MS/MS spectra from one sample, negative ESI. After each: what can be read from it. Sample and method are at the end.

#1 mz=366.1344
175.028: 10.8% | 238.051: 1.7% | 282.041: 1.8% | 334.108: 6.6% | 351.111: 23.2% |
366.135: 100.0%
Best ion formula, uncertain: C21H20NO5-.
Peak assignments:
  366.135: C21H20NO5- precursor
  351.111: C20H17NO5-•
  334.108: C20H16NO4- loss of CH4O
  282.041: C15H8NO5- loss of C6H12
  238.051: C14H8NO3-
  175.028: C9H5NO3-•

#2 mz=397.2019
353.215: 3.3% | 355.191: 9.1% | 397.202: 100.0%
Ion C24H29O5-, likely [M-H]- of C24H30O5; structure open.
Peak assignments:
  397.202: C24H29O5- precursor
  355.191: C22H27O4- loss of C2H2O

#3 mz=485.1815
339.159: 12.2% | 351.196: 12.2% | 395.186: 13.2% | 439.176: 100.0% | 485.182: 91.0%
Ion formula C26H29O9-; adduct and structure open.
Peak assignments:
  485.182: C26H29O9- precursor
  439.176: C25H27O7- loss of CH2O2
  395.186: C24H27O5- loss of C2H2O4
  351.196: C23H27O3-

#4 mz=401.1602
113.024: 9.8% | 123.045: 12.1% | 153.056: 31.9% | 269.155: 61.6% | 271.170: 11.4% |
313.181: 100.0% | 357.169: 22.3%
Ion formula C22H25O7-; adduct and structure open.
Peak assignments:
  313.181: C20H25O3- loss of C2O4
  271.170: C18H23O2-
  269.155: C18H21O2-
  153.056: C8H9O3-
  123.045: C7H7O2-
  113.024: C5H5O3-

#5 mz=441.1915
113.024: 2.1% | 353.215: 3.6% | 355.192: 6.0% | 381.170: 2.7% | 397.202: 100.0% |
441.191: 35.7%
Ion formula C25H29O7-; adduct and structure open.
Peak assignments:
  441.191: C25H29O7- precursor
  397.202: C24H29O5- loss of CO2
  355.192: C22H27O4- loss of C3H2O3

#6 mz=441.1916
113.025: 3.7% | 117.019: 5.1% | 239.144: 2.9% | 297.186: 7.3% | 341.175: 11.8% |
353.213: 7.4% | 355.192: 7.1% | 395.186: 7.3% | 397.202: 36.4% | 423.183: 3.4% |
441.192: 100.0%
Ion formula C25H29O7-; adduct and structure open.
Peak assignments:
  441.192: C25H29O7- precursor
  423.183: C25H27O6- loss of H2O
  397.202: C24H29O5- loss of CO2
  395.186: C24H27O5- loss of CH2O2
  355.192: C22H27O4- loss of C3H2O3
  353.213: C23H29O3- loss of C2O4
  341.175: C21H25O4-
  297.186: C20H25O2-
  239.144: C17H19O-
  117.019: C4H5O4-
  113.025: C5H5O3-

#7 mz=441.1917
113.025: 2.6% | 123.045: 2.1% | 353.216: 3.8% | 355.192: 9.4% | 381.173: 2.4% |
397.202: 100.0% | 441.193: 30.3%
Ion formula C25H29O7-; adduct and structure open.
Peak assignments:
  441.193: C25H29O7- precursor
  397.202: C24H29O5- loss of CO2
  355.192: C22H27O4- loss of C3H2O3

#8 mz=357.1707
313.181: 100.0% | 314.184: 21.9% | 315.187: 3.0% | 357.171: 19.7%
Ion C21H25O5-, likely [M-H]- of C21H26O5; structure open.
Peak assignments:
  357.171: C21H25O5- precursor
  313.181: C20H25O3- loss of CO2

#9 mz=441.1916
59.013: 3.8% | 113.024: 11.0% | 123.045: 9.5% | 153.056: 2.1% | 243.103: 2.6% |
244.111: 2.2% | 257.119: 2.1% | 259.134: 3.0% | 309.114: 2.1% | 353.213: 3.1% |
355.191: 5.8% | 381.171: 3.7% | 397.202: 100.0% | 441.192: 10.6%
Ion formula C25H29O7-; adduct and structure open.
Peak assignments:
  441.192: C25H29O7- precursor
  397.202: C24H29O5- loss of CO2
  355.191: C22H27O4- loss of C3H2O3
  123.045: C7H7O2-
  113.024: C5H5O3-

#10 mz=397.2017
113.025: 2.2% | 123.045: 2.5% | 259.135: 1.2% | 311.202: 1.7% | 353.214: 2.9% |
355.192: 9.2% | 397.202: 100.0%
Ion C24H29O5-, likely [M-H]- of C24H30O5; structure open.
Peak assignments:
  397.202: C24H29O5- precursor
  355.192: C22H27O4- loss of C2H2O
  311.202: C21H27O2- loss of C3H2O3
  259.135: C16H19O3-
  123.045: C7H7O2-
  113.025: C5H5O3-

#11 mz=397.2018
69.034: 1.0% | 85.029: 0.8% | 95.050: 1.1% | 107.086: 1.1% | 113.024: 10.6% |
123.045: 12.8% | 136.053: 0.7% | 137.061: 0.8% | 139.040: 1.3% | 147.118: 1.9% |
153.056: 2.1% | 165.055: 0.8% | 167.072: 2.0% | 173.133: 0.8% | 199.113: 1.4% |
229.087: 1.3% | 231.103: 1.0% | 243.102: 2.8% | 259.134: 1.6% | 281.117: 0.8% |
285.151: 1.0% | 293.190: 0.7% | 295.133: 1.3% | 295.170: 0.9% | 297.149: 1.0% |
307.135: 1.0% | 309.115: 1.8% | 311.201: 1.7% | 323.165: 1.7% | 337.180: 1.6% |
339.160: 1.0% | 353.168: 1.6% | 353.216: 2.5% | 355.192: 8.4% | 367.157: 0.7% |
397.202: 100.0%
Ion formula C24H29O5-; adduct and structure open.
Peak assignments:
  397.202: C24H29O5- precursor
  355.192: C22H27O4- loss of C2H2O
  339.160: C21H23O4- loss of C3H6O
  323.165: C21H23O3- loss of C3H6O2
  307.135: C20H19O3- loss of C4H10O2
  297.149: C19H21O3-
  295.170: C20H23O2-
  295.133: C19H19O3-
  285.151: C18H21O3-
  281.117: C18H17O3-
  259.134: C16H19O3-
  243.102: C15H15O3-
  231.103: C14H15O3-
  229.087: C14H13O3-
  199.113: C14H15O-
  173.133: C13H17-
  167.072: C9H11O3-
  165.055: C9H9O3-
  153.056: C8H9O3-
  147.118: C11H15-
  139.040: C7H7O3-
  137.061: C8H9O2-
  123.045: C7H7O2-
  113.024: C5H5O3-
  107.086: C8H11-
  95.050: C6H7O-
  85.029: C4H5O2-
  69.034: C4H5O-

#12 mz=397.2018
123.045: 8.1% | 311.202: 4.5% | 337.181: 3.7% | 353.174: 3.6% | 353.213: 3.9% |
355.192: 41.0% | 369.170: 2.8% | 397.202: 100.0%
Ion formula C24H29O5-; adduct and structure open.
Peak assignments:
  397.202: C24H29O5- precursor
  369.170: C22H25O5- loss of C2H4
  355.192: C22H27O4- loss of C2H2O
  337.181: C22H25O3- loss of C2H4O2
  311.202: C21H27O2- loss of C3H2O3
  123.045: C7H7O2-

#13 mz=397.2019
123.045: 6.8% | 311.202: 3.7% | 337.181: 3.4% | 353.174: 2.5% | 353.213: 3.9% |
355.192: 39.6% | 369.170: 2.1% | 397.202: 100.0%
Ion formula C24H29O5-; adduct and structure open.
Peak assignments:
  397.202: C24H29O5- precursor
  369.170: C22H25O5- loss of C2H4
  355.192: C22H27O4- loss of C2H2O
  337.181: C22H25O3- loss of C2H4O2
  311.202: C21H27O2- loss of C3H2O3
  123.045: C7H7O2-

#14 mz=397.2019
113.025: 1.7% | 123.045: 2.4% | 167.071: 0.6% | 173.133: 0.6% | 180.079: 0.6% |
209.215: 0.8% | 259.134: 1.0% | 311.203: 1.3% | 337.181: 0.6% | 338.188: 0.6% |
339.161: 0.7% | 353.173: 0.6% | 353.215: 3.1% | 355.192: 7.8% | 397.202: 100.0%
Ion C24H29O5-, likely [M-H]- of C24H30O5; structure open.
Peak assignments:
  397.202: C24H29O5- precursor
  355.192: C22H27O4- loss of C2H2O
  337.181: C22H25O3- loss of C2H4O2
  259.134: C16H19O3-
  173.133: C13H17-
  167.071: C9H11O3-
  123.045: C7H7O2-
  113.025: C5H5O3-

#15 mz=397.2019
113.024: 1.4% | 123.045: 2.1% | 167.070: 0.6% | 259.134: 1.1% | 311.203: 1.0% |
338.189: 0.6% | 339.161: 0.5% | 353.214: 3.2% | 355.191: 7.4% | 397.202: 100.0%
Ion C24H29O5-, likely [M-H]- of C24H30O5; structure open.
Peak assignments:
  397.202: C24H29O5- precursor
  355.191: C22H27O4- loss of C2H2O
  311.203: C21H27O2- loss of C3H2O3
  259.134: C16H19O3-
  167.070: C9H11O3-
  123.045: C7H7O2-
  113.024: C5H5O3-

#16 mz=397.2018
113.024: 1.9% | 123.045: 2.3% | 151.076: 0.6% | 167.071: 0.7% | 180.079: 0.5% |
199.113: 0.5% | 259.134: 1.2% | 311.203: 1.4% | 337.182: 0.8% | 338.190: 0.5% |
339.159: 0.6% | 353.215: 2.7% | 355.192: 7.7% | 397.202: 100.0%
Ion formula C24H29O5-; adduct and structure open.
Peak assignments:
  397.202: C24H29O5- precursor
  355.192: C22H27O4- loss of C2H2O
  339.159: C21H23O4- loss of C3H6O
  337.182: C22H25O3- loss of C2H4O2
  311.203: C21H27O2- loss of C3H2O3
  259.134: C16H19O3-
  199.113: C14H15O-
  167.071: C9H11O3-
  151.076: C9H11O2-
  123.045: C7H7O2-
  113.024: C5H5O3-

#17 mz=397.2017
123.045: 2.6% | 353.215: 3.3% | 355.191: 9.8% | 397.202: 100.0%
Ion C24H29O5-, likely [M-H]- of C24H30O5; structure open.
Peak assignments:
  397.202: C24H29O5- precursor
  355.191: C22H27O4- loss of C2H2O
  123.045: C7H7O2-

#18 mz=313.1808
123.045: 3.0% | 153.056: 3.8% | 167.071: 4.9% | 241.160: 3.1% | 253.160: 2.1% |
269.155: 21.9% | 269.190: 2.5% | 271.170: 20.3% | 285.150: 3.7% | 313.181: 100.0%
Ion formula C20H25O3-; adduct and structure open.
Peak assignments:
  313.181: C20H25O3- precursor
  285.150: C18H21O3- loss of C2H4
  271.170: C18H23O2- loss of C2H2O
  269.155: C18H21O2- loss of C2H4O
  253.160: C18H21O- loss of C2H4O2
  241.160: C17H21O- loss of C3H4O2
  167.071: C9H11O3-
  153.056: C8H9O3-
  123.045: C7H7O2-
